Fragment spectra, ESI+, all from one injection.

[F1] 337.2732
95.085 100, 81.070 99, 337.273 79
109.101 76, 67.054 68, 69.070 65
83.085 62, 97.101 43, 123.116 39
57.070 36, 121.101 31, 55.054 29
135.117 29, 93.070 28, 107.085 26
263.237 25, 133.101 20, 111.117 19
The ion is C21H37O3+. RT 12 s.
Fragment ions: 337.273: C21H37O3+ precursor; 135.117: C10H15+; 133.101: C10H13+; 123.116: C9H15+; 121.101: C9H13+; 111.117: C8H15+; 109.101: C8H13+; 107.085: C8H11+; 97.101: C7H13+; 95.085: C7H11+; 93.070: C7H9+; 83.085: C6H11+; 81.070: C6H9+; 69.070: C5H9+; 67.054: C5H7+; 57.070: C4H9+; 55.054: C4H7+

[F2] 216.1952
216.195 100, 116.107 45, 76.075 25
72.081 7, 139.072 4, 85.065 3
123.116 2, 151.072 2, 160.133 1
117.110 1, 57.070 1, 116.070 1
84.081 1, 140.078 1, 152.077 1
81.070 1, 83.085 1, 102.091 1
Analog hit: 4-Hydroxy-1-(2-hydroxyethyl)-2,2,6,6-tetramethylpiperidine | CC1(C)CC(O)CC(C)(C)N1CCO | [M+H]+ | delta +14.0157 | +CH2. Likely C12H25NO2, observed as [M+H]+. Treat the relationship as a lead only. RT 28 s.
Fragment ions: 216.195: C12H26NO2+ precursor; 123.116: C9H15+ (loss of C3H11NO2); 116.107: C6H14NO+; 102.091: C5H12NO+; 85.065: C5H9O+; 84.081: C5H10N+; 83.085: C6H11+; 81.070: C6H9+; 76.075: C3H10NO+; 72.081: C4H10N+; 57.070: C4H9+

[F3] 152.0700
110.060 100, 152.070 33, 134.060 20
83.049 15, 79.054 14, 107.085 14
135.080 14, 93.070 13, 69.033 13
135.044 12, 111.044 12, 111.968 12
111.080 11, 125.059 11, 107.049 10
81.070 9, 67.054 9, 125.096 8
The ion is C8H10NO2+. RT 22 s.
Fragment ions: 152.070: C8H10NO2+ precursor; 135.044: C8H7O2+ (loss of NH3); 134.060: C8H8NO+ (loss of H2O); 125.059: C7H9O2+ (loss of HCN); 111.044: C6H7O2+ (loss of C2H3N); 110.060: C6H8NO+ (loss of C2H2O); 107.049: C7H7O+ (loss of CH3NO); 93.070: C7H9+ (loss of CHNO2); 83.049: C5H7O+ (loss of C3H3NO); 81.070: C6H9+ (loss of C2HNO2); 79.054: C6H7+ (loss of C2H3NO2); 69.033: C4H5O+ (loss of C4H5NO); 67.054: C5H7+ (loss of C3H3NO2)

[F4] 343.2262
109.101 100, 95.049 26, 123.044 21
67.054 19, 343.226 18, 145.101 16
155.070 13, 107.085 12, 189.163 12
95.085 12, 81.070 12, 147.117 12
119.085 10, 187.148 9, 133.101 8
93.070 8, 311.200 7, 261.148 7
The ion is C22H31O3+. RT 9 s.
Fragment ions: 343.226: C22H31O3+ precursor; 311.200: C21H27O2+ (loss of CH4O); 261.148: C16H21O3+ (loss of C6H10); 189.163: C14H21+; 187.148: C14H19+; 155.070: C8H11O3+; 147.117: C11H15+; 145.101: C11H13+; 133.101: C10H13+; 123.044: C7H7O2+; 119.085: C9H11+; 109.101: C8H13+; 107.085: C8H11+; 95.085: C7H11+; 95.049: C6H7O+; 93.070: C7H9+; 81.070: C6H9+; 67.054: C5H7+

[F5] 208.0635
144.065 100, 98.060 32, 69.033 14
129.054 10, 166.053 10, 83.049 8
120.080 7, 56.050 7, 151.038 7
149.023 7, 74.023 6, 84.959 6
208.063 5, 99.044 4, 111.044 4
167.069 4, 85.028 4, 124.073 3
Ion C7H14NO4S+, likely [M+H]+ of C7H13NO4S; structure open. Class: Carboxylic acids and derivatives. RT 21 s.
Fragment ions: 208.063: C7H14NO4S+ precursor; 166.053: C5H12NO3S+ (loss of C2H2O); 144.065: C6H10NO3+ (loss of CH4OS); 129.054: C6H9O3+ (loss of CH5NOS); 111.044: C6H7O2+ (loss of CH7NO2S); 99.044: C5H7O2+; 98.060: C5H8NO+; 85.028: C4H5O2+; 83.049: C5H7O+; 74.023: C2H4NO2+; 69.033: C4H5O+; 56.050: C3H6N+
Candidates for C7H13NO4S [M+H]+, with the chance of each: N-Acetylmethionine sulfoxide, CC(=O)NC(CCS(C)=O)C(=O)O (0.46); something else (0.54)

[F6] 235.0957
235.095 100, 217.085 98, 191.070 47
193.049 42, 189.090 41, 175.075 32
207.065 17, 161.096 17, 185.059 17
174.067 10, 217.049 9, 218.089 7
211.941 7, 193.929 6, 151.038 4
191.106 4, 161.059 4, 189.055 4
Ion C13H15O4+, likely [M+H]+ of C13H14O4; structure open. RT 30 s.
Fragment ions: 235.095: C13H15O4+ precursor; 217.085: C13H13O3+ (loss of H2O); 207.065: C11H11O4+ (loss of C2H4); 193.049: C10H9O4+ (loss of C3H6); 191.106: C12H15O2+ (loss of CO2); 191.070: C11H11O3+ (loss of C2H4O); 189.090: C12H13O2+ (loss of CH2O2); 185.059: C12H9O2+ (loss of CH6O2); 175.075: C11H11O2+ (loss of C2H4O2); 174.067: C11H10O2+•; 161.096: C11H13O+ (loss of C2H2O3); 151.038: C8H7O3+ (loss of C5H8O)

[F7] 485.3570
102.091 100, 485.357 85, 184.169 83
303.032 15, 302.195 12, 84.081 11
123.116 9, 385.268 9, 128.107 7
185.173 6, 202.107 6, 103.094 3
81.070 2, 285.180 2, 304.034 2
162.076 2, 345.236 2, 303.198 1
Ion C26H49N2O6+, likely [M+H]+ of C26H48N2O6; structure open. RT 17 s.
Fragment ions: 485.357: C26H49N2O6+ precursor; 385.268: C20H37N2O5+; 302.195: C15H28NO5+; 202.107: C9H16NO4+; 184.169: C11H22NO+; 128.107: C7H14NO+; 123.116: C9H15+; 102.091: C5H12NO+; 84.081: C5H10N+
Candidates for C26H48N2O6 [M+H]+, with the chance of each: CC1(C)CC(OC(=O)CCC(=O)OC2CC(C)(C)N(CCO)C(C)(C)C2)CC(C)(C)N1CCO (0.31); CC1(C)CC(O)CC(C)(C)N1CCOC(=O)CCC(=O)OCCN1C(C)(C)CC(O)CC1(C)C (in silico) (0.05); CCON1C(C)(C)CC(OC(=O)CCC(=O)OC2CC(C)(C)N(OCC)C(C)(C)C2)CC1(C)C (0.04); CC(O)N1C(C)(C)CC(OC(=O)CCC(=O)OC2CC(C)(C)N(C(C)O)C(C)(C)C2)CC1(C)C (0.03); something else (0.57)

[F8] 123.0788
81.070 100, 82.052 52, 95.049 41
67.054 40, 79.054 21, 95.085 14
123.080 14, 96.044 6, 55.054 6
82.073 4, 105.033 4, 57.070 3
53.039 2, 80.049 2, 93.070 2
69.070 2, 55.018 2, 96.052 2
The ion is C8H11O+. RT 11 s.
Fragment ions: 123.080: C8H11O+ precursor; 95.085: C7H11+ (loss of CO); 95.049: C6H7O+ (loss of C2H4); 81.070: C6H9+ (loss of C2H2O); 79.054: C6H7+ (loss of C2H4O); 67.054: C5H7+ (loss of C3H4O); 55.054: C4H7+ (loss of C4H4O)

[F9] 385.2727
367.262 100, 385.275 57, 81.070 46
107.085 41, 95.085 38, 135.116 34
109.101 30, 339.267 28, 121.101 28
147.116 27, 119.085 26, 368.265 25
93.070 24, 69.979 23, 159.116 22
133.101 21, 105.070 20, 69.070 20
The ion is C25H37O3+. RT 12 s.
Fragment ions: 385.275: C25H37O3+ precursor; 367.262: C25H35O2+ (loss of H2O); 339.267: C24H35O+ (loss of CH2O2); 159.116: C12H15+; 147.116: C11H15+; 135.116: C10H15+; 133.101: C10H13+; 121.101: C9H13+; 119.085: C9H11+; 109.101: C8H13+; 107.085: C8H11+; 105.070: C8H9+; 95.085: C7H11+; 93.070: C7H9+; 81.070: C6H9+; 69.070: C5H9+

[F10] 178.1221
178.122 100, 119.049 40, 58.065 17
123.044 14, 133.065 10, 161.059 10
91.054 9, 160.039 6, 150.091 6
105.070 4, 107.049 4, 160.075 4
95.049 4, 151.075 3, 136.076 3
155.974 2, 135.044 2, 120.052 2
The ion is C11H16NO+. RT 32 s.
Fragment ions: 178.122: C11H16NO+ precursor; 150.091: C9H12NO+ (loss of C2H4); 136.076: C8H10NO+ (loss of C3H6); 133.065: C9H9O+ (loss of C2H7N); 119.049: C8H7O+ (loss of C3H9N); 107.049: C7H7O+ (loss of C4H9N); 105.070: C8H9+ (loss of C3H7NO); 95.049: C6H7O+ (loss of C5H9N); 91.054: C7H7+ (loss of C4H9NO); 58.065: C3H8N+
Candidates for C11H16NO [M]+, with the chance of each: (2-formylphenyl)methyl-trimethylazanium, C[N+](C)(C)Cc1ccccc1C=O (0.25); trimethyl(phenacyl)azanium, C[N+](C)(C)CC(=O)c1ccccc1 (0.04); (3-formylphenyl)methyl-trimethylazanium, C[N+](C)(C)Cc1cccc(C=O)c1 (0.03); something else (0.68)

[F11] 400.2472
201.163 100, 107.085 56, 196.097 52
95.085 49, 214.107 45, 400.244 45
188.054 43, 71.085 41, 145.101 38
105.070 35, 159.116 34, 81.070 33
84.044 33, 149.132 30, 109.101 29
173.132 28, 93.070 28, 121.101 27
Ion C24H34NO4+, likely [M+H]+ of C24H33NO4; structure open. RT 12 s.
Fragment ions: 400.244: C24H34NO4+ precursor; 214.107: C10H16NO4+; 201.163: C15H21+; 196.097: C10H14NO3+; 173.132: C13H17+; 159.116: C12H15+; 149.132: C11H17+; 145.101: C11H13+; 121.101: C9H13+; 109.101: C8H13+; 107.085: C8H11+; 105.070: C8H9+; 95.085: C7H11+; 93.070: C7H9+; 84.044: C4H6NO+; 81.070: C6H9+; 71.085: C5H11+
Candidates for C24H33NO4 [M+H]+, with the chance of each: Altersetin, CC=CC=CC1C=CC2CC(C)CCC2C1(C)C(O)=C1C(=O)NC(C(C)O)C1=O (0.15); CC=CC=CC1C=CC2CC(C)CCC2C1(C)C(O)=C1C(=O)C(CO)N(C)C1=O (0.04); something else (0.81)

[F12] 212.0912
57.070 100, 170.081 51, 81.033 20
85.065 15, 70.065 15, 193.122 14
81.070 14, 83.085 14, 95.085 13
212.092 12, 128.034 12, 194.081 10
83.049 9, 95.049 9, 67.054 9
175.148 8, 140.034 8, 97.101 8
The ion is C10H14NO4+. RT 11 s.
Fragment ions: 212.092: C10H14NO4+ precursor; 194.081: C10H12NO3+ (loss of H2O); 170.081: C8H12NO3+ (loss of C2H2O); 140.034: C6H6NO3+ (loss of C4H8O); 128.034: C5H6NO3+ (loss of C5H8O); 97.101: C7H13+; 95.085: C7H11+; 95.049: C6H7O+; 85.065: C5H9O+; 83.085: C6H11+; 83.049: C5H7O+; 81.070: C6H9+; 81.033: C5H5O+; 70.065: C4H8N+; 67.054: C5H7+; 57.070: C4H9+

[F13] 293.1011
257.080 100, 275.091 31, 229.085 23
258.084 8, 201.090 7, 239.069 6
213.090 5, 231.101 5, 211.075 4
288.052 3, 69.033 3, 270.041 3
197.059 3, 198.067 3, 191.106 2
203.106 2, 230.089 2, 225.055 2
Level 2: Altenuene | C15H16O6 | [M+H]+ | COc1cc(O)c2c(c1)C1=CC(O)C(O)CC1(C)OC2=O. (Organoheterocyclic compounds / Benzopyrans). RT 25 s.
Fragment ions: 275.091: C15H15O5+ (loss of H2O); 257.080: C15H13O4+ (loss of 2 H2O); 239.069: C15H11O3+ (loss of 3 H2O); 231.101: C14H15O3+ (loss of CH2O3); 229.085: C14H13O3+ (loss of CH2O2 + H2O); 225.055: C14H9O3+ (loss of CH8O3); 213.090: C14H13O2+ (loss of CH4O4); 211.075: C14H11O2+ (loss of CH6O4); 203.106: C13H15O2+ (loss of C2H2O4); 201.090: C13H13O2+ (loss of C2H4O4); 197.059: C13H9O2+ (loss of C2H8O4); 191.106: C12H15O2+; 69.033: C4H5O+

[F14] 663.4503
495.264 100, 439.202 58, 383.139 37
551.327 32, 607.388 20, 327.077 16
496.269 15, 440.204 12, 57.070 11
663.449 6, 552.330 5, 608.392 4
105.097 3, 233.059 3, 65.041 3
Putatively Tris(2,4-di-tert-butylphenyl)phosphate (C42H63O4P, [M+H]+): CC(C)(C)c1ccc(OP(=O)(Oc2ccc(C(C)(C)C)cc2C(C)(C)C)Oc2ccc(C(C)(C)C)cc2C(C)(C)C)c(C(C)(C)C)c1. Compound class: Organic acids and derivatives / Organic phosphoric acids and derivatives. RT 10 s.
Fragment ions: 663.449: C42H64O4P+ precursor; 607.388: C38H56O4P+ (loss of C4H8); 551.327: C34H48O4P+; 495.264: C30H40O4P+; 439.202: C26H32O4P+; 383.139: C22H24O4P+; 327.077: C18H16O4P+

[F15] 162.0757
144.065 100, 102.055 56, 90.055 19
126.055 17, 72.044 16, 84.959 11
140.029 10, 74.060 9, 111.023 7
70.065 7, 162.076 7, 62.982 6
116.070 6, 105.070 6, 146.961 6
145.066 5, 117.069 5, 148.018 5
Ion C6H12NO4+, likely [M+H]+ of C6H11NO4; structure open. RT 23 s.
Fragment ions: 162.076: C6H12NO4+ precursor; 144.065: C6H10NO3+ (loss of H2O); 126.055: C6H8NO2+ (loss of 2 H2O); 116.070: C5H10NO2+ (loss of CH2O2); 102.055: C4H8NO2+ (loss of C2H4O2); 90.055: C3H8NO2+ (loss of C3H4O2); 74.060: C3H8NO+ (loss of C3H4O3); 72.044: C3H6NO+ (loss of C3H6O3); 70.065: C4H8N+ (loss of C2H4O4)

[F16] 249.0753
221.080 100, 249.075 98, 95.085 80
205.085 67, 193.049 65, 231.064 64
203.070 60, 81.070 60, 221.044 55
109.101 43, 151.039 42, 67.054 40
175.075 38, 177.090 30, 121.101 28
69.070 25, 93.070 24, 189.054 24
The ion is C13H13O5+. RT 11 s.
Fragment ions: 249.075: C13H13O5+ precursor; 231.064: C13H11O4+ (loss of H2O); 221.080: C12H13O4+ (loss of CO); 221.044: C11H9O5+ (loss of C2H4); 205.085: C12H13O3+ (loss of CO2); 203.070: C12H11O3+ (loss of CH2O2); 193.049: C10H9O4+ (loss of C3H4O); 189.054: C11H9O3+ (loss of C2H4O2); 177.090: C11H13O2+ (loss of C2O3); 175.075: C11H11O2+ (loss of C2H2O3); 151.039: C8H7O3+ (loss of C5H6O2); 93.070: C7H9+; 81.070: C6H9+; 69.070: C5H9+; 67.054: C5H7+

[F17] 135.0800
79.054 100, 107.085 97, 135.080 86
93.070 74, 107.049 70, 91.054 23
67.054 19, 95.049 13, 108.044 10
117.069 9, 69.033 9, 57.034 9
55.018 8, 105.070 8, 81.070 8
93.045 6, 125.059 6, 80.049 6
The ion is C9H11O+. RT 8 s.
Fragment ions: 135.080: C9H11O+ precursor; 117.069: C9H9+ (loss of H2O); 107.085: C8H11+ (loss of CO); 107.049: C7H7O+ (loss of C2H4); 105.070: C8H9+ (loss of CH2O); 95.049: C6H7O+ (loss of C3H4); 93.070: C7H9+ (loss of C2H2O); 91.054: C7H7+ (loss of C2H4O); 81.070: C6H9+ (loss of C3H2O); 79.054: C6H7+ (loss of C3H4O); 69.033: C4H5O+ (loss of C5H6); 67.054: C5H7+ (loss of C4H4O); 57.034: C3H5O+ (loss of C6H6); 55.018: C3H3O+ (loss of C6H8)

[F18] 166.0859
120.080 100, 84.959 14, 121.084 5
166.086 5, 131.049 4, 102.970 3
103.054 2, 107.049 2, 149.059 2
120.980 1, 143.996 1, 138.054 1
Neutral formula C9H11NO2 ([M+H]+); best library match Phenylalanine, SMILES NC(Cc1ccccc1)C(=O)O. Belongs to Organic acids and derivatives > Carboxylic acids and derivatives. RT 29 s.
Fragment ions: 166.086: C9H12NO2+ precursor; 149.059: C9H9O2+ (loss of NH3); 131.049: C9H7O+ (loss of H2O + NH3); 120.080: C8H10N+ (loss of CH2O2); 107.049: C7H7O+ (loss of C2H5NO); 103.054: C8H7+ (loss of CH5NO2)

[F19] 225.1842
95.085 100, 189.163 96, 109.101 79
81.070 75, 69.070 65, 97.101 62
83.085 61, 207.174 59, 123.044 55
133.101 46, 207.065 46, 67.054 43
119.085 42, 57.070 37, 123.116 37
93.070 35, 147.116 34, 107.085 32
The ion is C14H25O2+. RT 10 s.
Fragment ions: 207.174: C14H23O+ (loss of H2O); 189.163: C14H21+ (loss of 2 H2O); 147.116: C11H15+ (loss of C3H10O2); 123.116: C9H15+; 119.085: C9H11+; 109.101: C8H13+; 107.085: C8H11+; 97.101: C7H13+; 95.085: C7H11+; 93.070: C7H9+; 83.085: C6H11+; 81.070: C6H9+; 69.070: C5H9+; 67.054: C5H7+; 57.070: C4H9+

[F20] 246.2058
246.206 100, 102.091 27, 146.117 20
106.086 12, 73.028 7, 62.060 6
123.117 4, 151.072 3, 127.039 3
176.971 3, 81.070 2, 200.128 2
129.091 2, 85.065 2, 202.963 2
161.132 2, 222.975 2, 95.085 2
The ion is C13H28NO3+. RT 29 s.
Fragment ions: 246.206: C13H28NO3+ precursor; 161.132: C12H17+ (loss of CH11NO3); 146.117: C7H16NO2+; 129.091: C7H13O2+; 123.117: C9H15+; 106.086: C4H12NO2+; 102.091: C5H12NO+; 95.085: C7H11+; 85.065: C5H9O+; 81.070: C6H9+; 73.028: C3H5O2+; 62.060: C2H8NO+

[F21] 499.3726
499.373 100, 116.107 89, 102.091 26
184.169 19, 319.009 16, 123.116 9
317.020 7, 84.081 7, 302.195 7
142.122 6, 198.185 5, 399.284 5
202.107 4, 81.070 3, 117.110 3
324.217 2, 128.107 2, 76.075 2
Ion C27H51N2O6+, likely [M+H]+ of C27H50N2O6; structure open. RT 17 s.
Fragment ions: 499.373: C27H51N2O6+ precursor; 399.284: C21H39N2O5+; 302.195: C15H28NO5+; 202.107: C9H16NO4+; 198.185: C12H24NO+; 184.169: C11H22NO+; 142.122: C8H16NO+; 123.116: C9H15+; 116.107: C6H14NO+; 102.091: C5H12NO+; 84.081: C5H10N+

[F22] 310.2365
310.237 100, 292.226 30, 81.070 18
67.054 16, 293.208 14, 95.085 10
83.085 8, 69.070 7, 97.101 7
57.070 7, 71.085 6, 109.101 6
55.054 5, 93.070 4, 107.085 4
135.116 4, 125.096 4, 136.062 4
The ion is C18H32NO3+. RT 9 s.
Fragment ions: 310.237: C18H32NO3+ precursor; 292.226: C18H30NO2+ (loss of H2O); 135.116: C10H15+; 125.096: C8H13O+; 109.101: C8H13+; 107.085: C8H11+; 97.101: C7H13+; 95.085: C7H11+; 93.070: C7H9+; 83.085: C6H11+; 81.070: C6H9+; 71.085: C5H11+; 69.070: C5H9+; 67.054: C5H7+; 57.070: C4H9+; 55.054: C4H7+

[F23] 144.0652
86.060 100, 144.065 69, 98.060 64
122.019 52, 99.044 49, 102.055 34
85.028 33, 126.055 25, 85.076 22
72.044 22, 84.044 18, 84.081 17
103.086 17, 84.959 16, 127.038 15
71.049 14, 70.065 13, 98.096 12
The ion is C6H10NO3+. Possibly formed in the source. RT 22 s.
Fragment ions: 144.065: C6H10NO3+ precursor; 127.038: C6H7O3+ (loss of NH3); 126.055: C6H8NO2+ (loss of H2O); 102.055: C4H8NO2+ (loss of C2H2O); 99.044: C5H7O2+ (loss of CH3NO); 98.060: C5H8NO+ (loss of CH2O2); 86.060: C4H8NO+ (loss of C2H2O2); 85.028: C4H5O2+ (loss of C2H5NO); 84.044: C4H6NO+ (loss of C2H4O2); 72.044: C3H6NO+ (loss of C3H4O2); 71.049: C4H7O+ (loss of C2H3NO2); 70.065: C4H8N+ (loss of C2H2O3)

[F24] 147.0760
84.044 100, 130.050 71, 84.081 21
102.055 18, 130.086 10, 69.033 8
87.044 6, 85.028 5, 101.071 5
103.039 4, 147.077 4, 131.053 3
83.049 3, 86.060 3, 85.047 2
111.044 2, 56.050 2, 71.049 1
C5H10N2O3, seen as [M+H]+. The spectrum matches Glutamine, N=C(O)CCC(N)C(=O)O (MSI level 2). Belongs to Carboxylic acids and derivatives. RT 17 s.
Fragment ions: 147.077: C5H11N2O3+ precursor; 130.050: C5H8NO3+ (loss of NH3); 102.055: C4H8NO2+ (loss of CH3NO); 101.071: C4H9N2O+ (loss of CH2O2); 85.028: C4H5O2+ (loss of CH6N2O); 84.044: C4H6NO+ (loss of CH5NO2); 56.050: C3H6N+ (loss of C2H5NO3)

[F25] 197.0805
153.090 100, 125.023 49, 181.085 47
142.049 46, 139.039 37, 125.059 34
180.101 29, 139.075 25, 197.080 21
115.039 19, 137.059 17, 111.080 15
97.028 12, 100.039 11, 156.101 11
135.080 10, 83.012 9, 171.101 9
The ion is C10H13O4+. RT 31 s.
Fragment ions: 197.080: C10H13O4+ precursor; 153.090: C9H13O2+ (loss of CO2); 139.075: C8H11O2+ (loss of C2H2O2); 139.039: C7H7O3+ (loss of C3H6O); 137.059: C8H9O2+ (loss of C2H4O2); 135.080: C9H11O+ (loss of CH2O3); 125.059: C7H9O2+ (loss of C3H4O2); 125.023: C6H5O3+ (loss of C4H8O); 115.039: C5H7O3+ (loss of C5H6O); 111.080: C7H11O+ (loss of C3H2O3); 97.028: C5H5O2+; 83.012: C4H3O2+

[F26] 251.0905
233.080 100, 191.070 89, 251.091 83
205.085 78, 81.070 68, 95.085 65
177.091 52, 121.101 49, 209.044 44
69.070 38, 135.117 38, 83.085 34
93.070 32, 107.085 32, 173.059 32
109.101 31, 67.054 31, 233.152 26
The ion is C13H15O5+. RT 10 s.
Fragment ions: 251.091: C13H15O5+ precursor; 233.080: C13H13O4+ (loss of H2O); 209.044: C10H9O5+ (loss of C3H6); 205.085: C12H13O3+ (loss of CH2O2); 191.070: C11H11O3+ (loss of C2H4O2); 177.091: C11H13O2+ (loss of C2H2O3); 173.059: C11H9O2+ (loss of C2H6O3); 135.117: C10H15+; 121.101: C9H13+; 107.085: C8H11+; 95.085: C7H11+; 93.070: C7H9+; 83.085: C6H11+; 81.070: C6H9+; 69.070: C5H9+; 67.054: C5H7+

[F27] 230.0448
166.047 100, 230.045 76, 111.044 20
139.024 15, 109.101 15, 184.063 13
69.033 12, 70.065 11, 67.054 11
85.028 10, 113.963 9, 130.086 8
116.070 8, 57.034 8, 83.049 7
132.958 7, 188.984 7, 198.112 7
Ion C7H13NNaO4S+, likely [M+Na]+ of C7H13NO4S; structure open. Class: Carboxylic acids and derivatives. RT 19 s.
Fragment ions: 230.045: C7H13NNaO4S+ precursor; 166.047: C6H9NNaO3+ (loss of CH4OS); 132.958: C3HO4S+ (loss of C4H12NNa); 130.086: C6H12NO2+ (loss of CHNaO2S); 116.070: C5H10NO2+; 113.963: C3NO2S+; 111.044: C6H7O2+; 85.028: C4H5O2+; 83.049: C5H7O+; 70.065: C4H8N+; 69.033: C4H5O+; 67.054: C5H7+; 57.034: C3H5O+
Candidates for C7H13NO4S [M+Na]+, with the chance of each: N-Acetylmethionine sulfoxide, CC(=O)NC(CCS(C)=O)C(=O)O (0.29); something else (0.71)

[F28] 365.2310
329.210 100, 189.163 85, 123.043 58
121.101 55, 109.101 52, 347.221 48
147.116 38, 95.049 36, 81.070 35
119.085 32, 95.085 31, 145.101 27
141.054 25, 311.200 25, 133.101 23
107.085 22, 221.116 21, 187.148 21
The ion is C21H33O5+. RT 10 s.
Fragment ions: 347.221: C21H31O4+ (loss of H2O); 329.210: C21H29O3+ (loss of 2 H2O); 311.200: C21H27O2+ (loss of 3 H2O); 221.116: C13H17O3+; 189.163: C14H21+; 187.148: C14H19+; 147.116: C11H15+; 145.101: C11H13+; 141.054: C7H9O3+; 133.101: C10H13+; 123.043: C7H7O2+; 121.101: C9H13+; 119.085: C9H11+; 109.101: C8H13+; 107.085: C8H11+; 95.085: C7H11+; 95.049: C6H7O+; 81.070: C6H9+

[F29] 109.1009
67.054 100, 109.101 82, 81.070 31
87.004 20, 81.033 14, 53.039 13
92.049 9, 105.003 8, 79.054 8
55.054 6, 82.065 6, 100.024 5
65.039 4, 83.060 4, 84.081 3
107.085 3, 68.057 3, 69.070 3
The ion is C8H13+. Possibly formed in the source. RT 15 s.
Fragment ions: 109.101: C8H13+ precursor; 81.070: C6H9+ (loss of C2H4); 79.054: C6H7+ (loss of C2H6); 67.054: C5H7+ (loss of C3H6); 65.039: C5H5+ (loss of C3H8); 55.054: C4H7+ (loss of C4H6); 53.039: C4H5+ (loss of C4H8)

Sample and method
Species: Alternaria
Acquired on: Q Exactive
Sample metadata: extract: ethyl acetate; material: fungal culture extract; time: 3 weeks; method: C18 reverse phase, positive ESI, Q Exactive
Dataset: Chemical and Genetic Fungal Diversity
